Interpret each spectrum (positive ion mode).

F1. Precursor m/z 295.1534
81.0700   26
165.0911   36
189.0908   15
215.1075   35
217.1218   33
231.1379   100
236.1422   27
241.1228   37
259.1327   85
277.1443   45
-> Ion C16H23O5+, likely [M+H]+ of C16H22O5; structure open. Confidence 0.74. Retention 4.1 min.
Possible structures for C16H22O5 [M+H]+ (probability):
- Tocopheronic acid, CC1=C(C)C(=O)C(CCC(C)(O)CCC(=O)O)=C(C)C1=O 0.48
- none of these 0.52
Peak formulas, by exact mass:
- 81.0700: C6H9+
- 165.0911: C10H13O2+
- 189.0908: C12H13O2+
- 215.1075: C14H15O2+
- 217.1218: C14H17O2+
- 231.1379: C15H19O2+
- 241.1228: C16H17O2+
- 259.1327: C16H19O3+
- 277.1443: C16H21O4+

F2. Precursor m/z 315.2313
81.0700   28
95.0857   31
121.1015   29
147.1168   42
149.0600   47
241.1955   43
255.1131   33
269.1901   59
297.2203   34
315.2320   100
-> Level 4: C21H31O2+. Retention 4.0 min.
Peak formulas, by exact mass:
- 81.0700: C6H9+
- 95.0857: C7H11+
- 121.1015: C9H13+
- 147.1168: C11H15+
- 149.0600: C9H9O2+
- 241.1955: C18H25+
- 269.1901: C19H25O+
- 297.2203: C21H29O+
- 315.2320: C21H31O2+ precursor

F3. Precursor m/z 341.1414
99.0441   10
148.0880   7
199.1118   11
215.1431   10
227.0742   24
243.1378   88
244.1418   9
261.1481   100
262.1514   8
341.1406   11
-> The ion is C17H25O5S+. Another ion of the same compound would help confirm this. Confidence 0.95. Retention 4.4 min.
Peak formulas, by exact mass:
- 99.0441: C5H7O2+
- 199.1118: C14H15O+
- 215.1431: C15H19O+
- 227.0742: C11H15O3S+
- 243.1378: C16H19O2+
- 261.1481: C16H21O3+
- 341.1406: C17H25O5S+ precursor

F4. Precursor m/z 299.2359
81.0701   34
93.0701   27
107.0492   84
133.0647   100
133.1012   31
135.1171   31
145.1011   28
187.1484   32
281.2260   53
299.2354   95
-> The ion is C21H31O+. Class: Steroids and steroid derivatives. Confidence 1.00. Retention 4.2 min.
Peak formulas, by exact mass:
- 81.0701: C6H9+
- 93.0701: C7H9+
- 107.0492: C7H7O+
- 133.0647: C9H9O+
- 133.1012: C10H13+
- 135.1171: C10H15+
- 145.1011: C11H13+
- 187.1484: C14H19+
- 281.2260: C21H29+
- 299.2354: C21H31O+ precursor

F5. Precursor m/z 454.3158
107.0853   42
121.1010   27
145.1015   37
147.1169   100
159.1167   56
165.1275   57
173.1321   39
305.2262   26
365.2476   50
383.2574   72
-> Ion C25H44NO6+, likely [M+NH4]+ of C25H40O6; structure open. Class: Steroids and steroid derivatives. Confidence 0.97. Retention 4.3 min.
Peak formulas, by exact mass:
- 107.0853: C8H11+
- 121.1010: C9H13+
- 145.1015: C11H13+
- 147.1169: C11H15+
- 159.1167: C12H15+
- 165.1275: C11H17O+
- 173.1321: C13H17+
- 305.2262: C23H29+
- 365.2476: C25H33O2+
- 383.2574: C25H35O3+

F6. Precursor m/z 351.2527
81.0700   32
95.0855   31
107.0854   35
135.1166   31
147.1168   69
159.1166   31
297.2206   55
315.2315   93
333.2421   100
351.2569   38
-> Level 3: related to the [M+H-H2O]+ ion of aphidicolin, CC1(CO)C(O)CCC2(C)C1CCC1CC3CC12CCC3(O)CO, with +CH2O (+30.0106 Da). Ion formula C21H35O4+. The scaffold is a hypothesis. Retention 4.3 min.
Peak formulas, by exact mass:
- 81.0700: C6H9+
- 95.0855: C7H11+
- 107.0854: C8H11+
- 135.1166: C10H15+
- 147.1168: C11H15+
- 159.1166: C12H15+
- 297.2206: C21H29O+
- 315.2315: C21H31O2+
- 333.2421: C21H33O3+
- 351.2569: C21H35O4+ precursor

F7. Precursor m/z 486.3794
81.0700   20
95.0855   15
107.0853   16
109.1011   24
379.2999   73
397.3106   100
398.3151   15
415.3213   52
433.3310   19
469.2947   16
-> Ion C27H52NO6+, likely [M+NH4]+ of C27H48O6; structure open. Class: Steroids and steroid derivatives. Confidence 0.97. Retention 4.2 min.
Peak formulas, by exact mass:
- 81.0700: C6H9+
- 95.0855: C7H11+
- 107.0853: C8H11+
- 109.1011: C8H13+
- 397.3106: C27H41O2+
- 415.3213: C27H43O3+
- 433.3310: C27H45O4+

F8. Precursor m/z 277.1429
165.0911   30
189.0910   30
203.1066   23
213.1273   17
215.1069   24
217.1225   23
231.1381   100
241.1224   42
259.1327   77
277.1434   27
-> The ion is C16H21O4+. Confidence 1.00. Retention 4.1 min.
Peak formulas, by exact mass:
- 165.0911: C10H13O2+
- 189.0910: C12H13O2+
- 203.1066: C13H15O2+
- 213.1273: C15H17O+
- 215.1069: C14H15O2+
- 217.1225: C14H17O2+
- 231.1381: C15H19O2+
- 241.1224: C16H17O2+
- 259.1327: C16H19O3+
- 277.1434: C16H21O4+ precursor

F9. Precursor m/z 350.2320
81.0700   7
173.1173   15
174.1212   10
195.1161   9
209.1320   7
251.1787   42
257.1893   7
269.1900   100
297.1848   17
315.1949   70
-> Ion C20H32NO4+, likely [M+NH4]+ of C20H28O4; structure open. Confidence 0.94. Retention 4.4 min.
Peak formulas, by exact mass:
- 81.0700: C6H9+
- 173.1173: C9H17O3+
- 251.1787: C19H23+
- 257.1893: C18H25O+
- 269.1900: C19H25O+
- 297.1848: C20H25O2+
- 315.1949: C20H27O3+

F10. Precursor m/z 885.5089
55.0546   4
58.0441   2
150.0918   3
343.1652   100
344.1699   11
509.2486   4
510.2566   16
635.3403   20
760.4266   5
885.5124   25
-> Unknown. Retention 4.4 min.

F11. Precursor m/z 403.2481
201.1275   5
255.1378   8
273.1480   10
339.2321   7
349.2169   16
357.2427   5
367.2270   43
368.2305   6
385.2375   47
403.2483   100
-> The ion is C24H35O5+. Confidence 1.00. Retention 4.1 min.
Peak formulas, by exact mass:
- 201.1275: C14H17O+
- 255.1378: C17H19O2+
- 273.1480: C17H21O3+
- 339.2321: C23H31O2+
- 349.2169: C24H29O2+
- 357.2427: C23H33O3+
- 367.2270: C24H31O3+
- 385.2375: C24H33O4+
- 403.2483: C24H35O5+ precursor

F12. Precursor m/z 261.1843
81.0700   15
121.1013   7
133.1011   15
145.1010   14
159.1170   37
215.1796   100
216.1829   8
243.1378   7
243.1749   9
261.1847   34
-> Ion C17H25O2+, likely [M+H]+ of C17H24O2; structure open. Confidence 0.71. Retention 4.1 min.
Peak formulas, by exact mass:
- 81.0700: C6H9+
- 121.1013: C9H13+
- 133.1011: C10H13+
- 145.1010: C11H13+
- 159.1170: C12H15+
- 215.1796: C16H23+
- 243.1749: C17H23O+
- 261.1847: C17H25O2+ precursor

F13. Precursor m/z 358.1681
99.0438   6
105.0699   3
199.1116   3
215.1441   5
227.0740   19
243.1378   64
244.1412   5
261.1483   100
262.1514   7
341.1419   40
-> The ion is C17H28NO5S+. Confidence 0.97. Retention 4.4 min.
Peak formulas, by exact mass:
- 99.0438: C5H7O2+
- 215.1441: C15H19O+
- 227.0740: C11H15O3S+
- 243.1378: C16H19O2+
- 261.1483: C16H21O3+
- 341.1419: C17H25O5S+

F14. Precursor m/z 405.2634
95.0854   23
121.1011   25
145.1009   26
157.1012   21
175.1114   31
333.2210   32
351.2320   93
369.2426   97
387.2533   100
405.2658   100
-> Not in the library, but it fragments like a known compound (CC(CCC(=O)O)C1CCC2C3C(=O)C(O)C4CC(O)CCC4(C)C3CCC12C) offset by -2.0157 = -H2. That gives C24H36O5 ([M+H]+). Most simply two fewer hydrogens (one more ring or double bond), position undetermined. Treat the relationship as a lead only. Retention 4.1 min.
Peak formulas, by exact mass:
- 95.0854: C7H11+
- 121.1011: C9H13+
- 145.1009: C11H13+
- 157.1012: C12H13+
- 175.1114: C12H15O+
- 333.2210: C24H29O+
- 351.2320: C24H31O2+
- 369.2426: C24H33O3+
- 387.2533: C24H35O4+
- 405.2658: C24H37O5+ precursor

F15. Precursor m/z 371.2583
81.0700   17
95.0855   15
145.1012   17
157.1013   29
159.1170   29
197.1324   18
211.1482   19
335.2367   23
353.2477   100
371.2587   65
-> The ion is C24H35O3+. Confidence 1.00. Retention 4.2 min.
Peak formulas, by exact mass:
- 81.0700: C6H9+
- 95.0855: C7H11+
- 145.1012: C11H13+
- 157.1013: C12H13+
- 159.1170: C12H15+
- 197.1324: C15H17+
- 211.1482: C16H19+
- 335.2367: C24H31O+
- 353.2477: C24H33O2+
- 371.2587: C24H35O3+ precursor

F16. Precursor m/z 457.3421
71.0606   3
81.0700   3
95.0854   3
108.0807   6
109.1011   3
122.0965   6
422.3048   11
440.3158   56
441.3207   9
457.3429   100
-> The ion is C28H45N2O3+. Confidence 0.99. Retention 4.4 min.
Peak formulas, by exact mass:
- 71.0606: C3H7N2+
- 81.0700: C6H9+
- 95.0854: C7H11+
- 108.0807: C7H10N+
- 109.1011: C8H13+
- 122.0965: C8H12N+
- 422.3048: C28H40NO2+
- 440.3158: C28H42NO3+
- 457.3429: C28H45N2O3+ precursor

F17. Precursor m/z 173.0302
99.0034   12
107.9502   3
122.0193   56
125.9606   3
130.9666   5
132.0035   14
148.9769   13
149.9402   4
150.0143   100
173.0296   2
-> No annotation. Retention 4.1 min.

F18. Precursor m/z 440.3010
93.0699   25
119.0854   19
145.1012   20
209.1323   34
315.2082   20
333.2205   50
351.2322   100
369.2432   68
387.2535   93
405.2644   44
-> Ion C24H42NO6+, likely [M+NH4]+ of C24H38O6; structure open. Class: Steroids and steroid derivatives. Confidence 0.97. Retention 4.1 min.
Possible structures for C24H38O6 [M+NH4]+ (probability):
- CC(CCC(=O)O)C1CCC2C3C(=O)C(O)C4CC(O)CCC4(C)C3CC(O)C12C 0.15
- CC(CCC(=O)O)C1CCC2C3C(O)CC4CC(=O)C(O)CC4(C)C3CC(O)C12C 0.03
- none of these 0.82
Peak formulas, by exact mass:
- 93.0699: C7H9+
- 119.0854: C9H11+
- 145.1012: C11H13+
- 209.1323: C16H17+
- 351.2322: C24H31O2+
- 369.2432: C24H33O3+
- 387.2535: C24H35O4+
- 405.2644: C24H37O5+

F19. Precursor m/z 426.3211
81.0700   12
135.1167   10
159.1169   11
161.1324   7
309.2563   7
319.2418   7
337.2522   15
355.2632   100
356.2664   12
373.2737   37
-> Putatively cholic acid (C24H40O5, [M+NH4]+): CC(CCC(=O)O)C1CCC2C3C(O)CC4CC(O)CCC4(C)C3CC(O)C12C No standard was run, so an isomer is possible. Retention 4.4 min.
Peak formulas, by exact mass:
- 81.0700: C6H9+
- 135.1167: C10H15+
- 159.1169: C12H15+
- 161.1324: C12H17+
- 337.2522: C24H33O+
- 355.2632: C24H35O2+
- 373.2737: C24H37O3+

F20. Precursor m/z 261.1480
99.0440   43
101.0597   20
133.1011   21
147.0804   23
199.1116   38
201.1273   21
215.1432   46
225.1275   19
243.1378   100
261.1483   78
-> The ion is C16H21O3+. Confidence 1.00. Retention 4.2 min.
Peak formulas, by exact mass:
- 99.0440: C5H7O2+
- 101.0597: C5H9O2+
- 133.1011: C10H13+
- 147.0804: C10H11O+
- 199.1116: C14H15O+
- 201.1273: C14H17O+
- 215.1432: C15H19O+
- 225.1275: C16H17O+
- 243.1378: C16H19O2+
- 261.1483: C16H21O3+ precursor

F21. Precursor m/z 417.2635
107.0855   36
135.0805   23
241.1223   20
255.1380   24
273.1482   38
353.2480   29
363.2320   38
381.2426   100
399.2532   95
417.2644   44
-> The ion is C25H37O5+. Class: Prenol lipids. Confidence 1.00. Retention 4.2 min.
Peak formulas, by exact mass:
- 107.0855: C8H11+
- 135.0805: C9H11O+
- 241.1223: C16H17O2+
- 255.1380: C17H19O2+
- 273.1482: C17H21O3+
- 353.2480: C24H33O2+
- 363.2320: C25H31O2+
- 381.2426: C25H33O3+
- 399.2532: C25H35O4+
- 417.2644: C25H37O5+ precursor

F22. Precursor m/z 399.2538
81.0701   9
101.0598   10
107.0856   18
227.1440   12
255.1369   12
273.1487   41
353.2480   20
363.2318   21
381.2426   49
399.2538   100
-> The ion is C25H35O4+. Class: Prenol lipids. Confidence 1.00. Retention 4.2 min.
Peak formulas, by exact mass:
- 81.0701: C6H9+
- 101.0598: C5H9O2+
- 107.0856: C8H11+
- 227.1440: C16H19O+
- 255.1369: C17H19O2+
- 273.1487: C17H21O3+
- 353.2480: C24H33O2+
- 363.2318: C25H31O2+
- 381.2426: C25H33O3+
- 399.2538: C25H35O4+ precursor

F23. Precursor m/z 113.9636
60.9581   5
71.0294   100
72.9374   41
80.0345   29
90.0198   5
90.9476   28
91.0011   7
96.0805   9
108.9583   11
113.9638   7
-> Unassigned. Retention 4.2 min.

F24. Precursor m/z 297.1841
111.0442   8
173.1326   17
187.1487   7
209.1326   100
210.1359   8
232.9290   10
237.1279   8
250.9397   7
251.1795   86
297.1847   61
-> The ion is C20H25O2+. Confidence 1.00. Retention 4.1 min.
Peak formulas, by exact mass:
- 111.0442: C6H7O2+
- 173.1326: C13H17+
- 187.1487: C14H19+
- 209.1326: C16H17+
- 237.1279: C17H17O+
- 251.1795: C19H23+
- 297.1847: C20H25O2+ precursor

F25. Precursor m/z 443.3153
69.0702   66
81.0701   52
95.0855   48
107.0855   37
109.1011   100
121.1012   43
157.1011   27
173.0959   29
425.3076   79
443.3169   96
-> The ion is C28H43O4+. Confidence 1.00. Retention 4.4 min.
Peak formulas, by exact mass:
- 69.0702: C5H9+
- 81.0701: C6H9+
- 95.0855: C7H11+
- 107.0855: C8H11+
- 109.1011: C8H13+
- 121.1012: C9H13+
- 157.1011: C12H13+
- 173.0959: C12H13O+
- 443.3169: C28H43O4+ precursor

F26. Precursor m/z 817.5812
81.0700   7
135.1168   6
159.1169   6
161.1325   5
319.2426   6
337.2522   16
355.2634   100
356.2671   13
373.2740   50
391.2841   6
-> The ion is C48H81O10+. Class: Steroids and steroid derivatives. Confidence 1.00. Retention 4.4 min.
Possible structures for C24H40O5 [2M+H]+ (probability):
- Muricholic acid, CC(CCC(=O)O)C1CCC2C3C(O)C(O)C4CC(O)CCC4(C)C3CCC12C 0.30
- none of these 0.70
Peak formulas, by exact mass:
- 81.0700: C6H9+
- 135.1168: C10H15+
- 159.1169: C12H15+
- 161.1325: C12H17+
- 319.2426: C24H31+
- 337.2522: C24H33O+
- 355.2634: C24H35O2+
- 373.2740: C24H37O3+
- 391.2841: C24H39O4+

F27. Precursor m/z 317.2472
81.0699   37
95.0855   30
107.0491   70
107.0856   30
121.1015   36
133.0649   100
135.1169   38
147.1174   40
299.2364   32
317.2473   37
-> The ion is C21H33O2+. Confidence 1.00. Retention 4.2 min.
Peak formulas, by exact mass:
- 81.0699: C6H9+
- 95.0855: C7H11+
- 107.0491: C7H7O+
- 107.0856: C8H11+
- 121.1015: C9H13+
- 133.0649: C9H9O+
- 135.1169: C10H15+
- 147.1174: C11H15+
- 299.2364: C21H31O+
- 317.2473: C21H33O2+ precursor

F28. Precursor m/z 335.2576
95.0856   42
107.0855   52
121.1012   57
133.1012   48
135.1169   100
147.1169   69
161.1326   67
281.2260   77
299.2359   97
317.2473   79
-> [M+H]+ of C21H34O3. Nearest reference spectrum 11-Keto-pregnanediol, CC(O)C1CCC2C3CCC4CC(O)CCC4(C)C3C(=O)CC12C; the fit is partial, so an isomer is as likely. Retention 4.2 min.
Peak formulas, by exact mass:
- 95.0856: C7H11+
- 107.0855: C8H11+
- 121.1012: C9H13+
- 133.1012: C10H13+
- 135.1169: C10H15+
- 147.1169: C11H15+
- 161.1326: C12H17+
- 281.2260: C21H29+
- 299.2359: C21H31O+
- 317.2473: C21H33O2+

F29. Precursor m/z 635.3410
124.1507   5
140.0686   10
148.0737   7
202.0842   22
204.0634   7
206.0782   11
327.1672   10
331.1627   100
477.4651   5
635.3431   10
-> No confident match or formula. Retention 4.4 min.

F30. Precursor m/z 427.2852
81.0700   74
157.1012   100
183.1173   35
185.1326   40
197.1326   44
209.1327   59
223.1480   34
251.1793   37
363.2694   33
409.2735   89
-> The ion is C27H39O4+. Confidence 0.96. Retention 4.2 min.
Peak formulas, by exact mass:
- 81.0700: C6H9+
- 157.1012: C12H13+
- 183.1173: C14H15+
- 185.1326: C14H17+
- 197.1326: C15H17+
- 209.1327: C16H17+
- 223.1480: C17H19+
- 251.1793: C19H23+
- 363.2694: C26H35O+
- 409.2735: C27H37O3+

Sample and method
Organism: Rattus norvegicus
MS platform: maXis
Method: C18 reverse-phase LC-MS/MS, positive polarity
Material: feces
Dataset: MJ2.1 Metaboloties - C18-LC-MS/MS - Positive polarity
Keywords: MJ2.1 metabolites
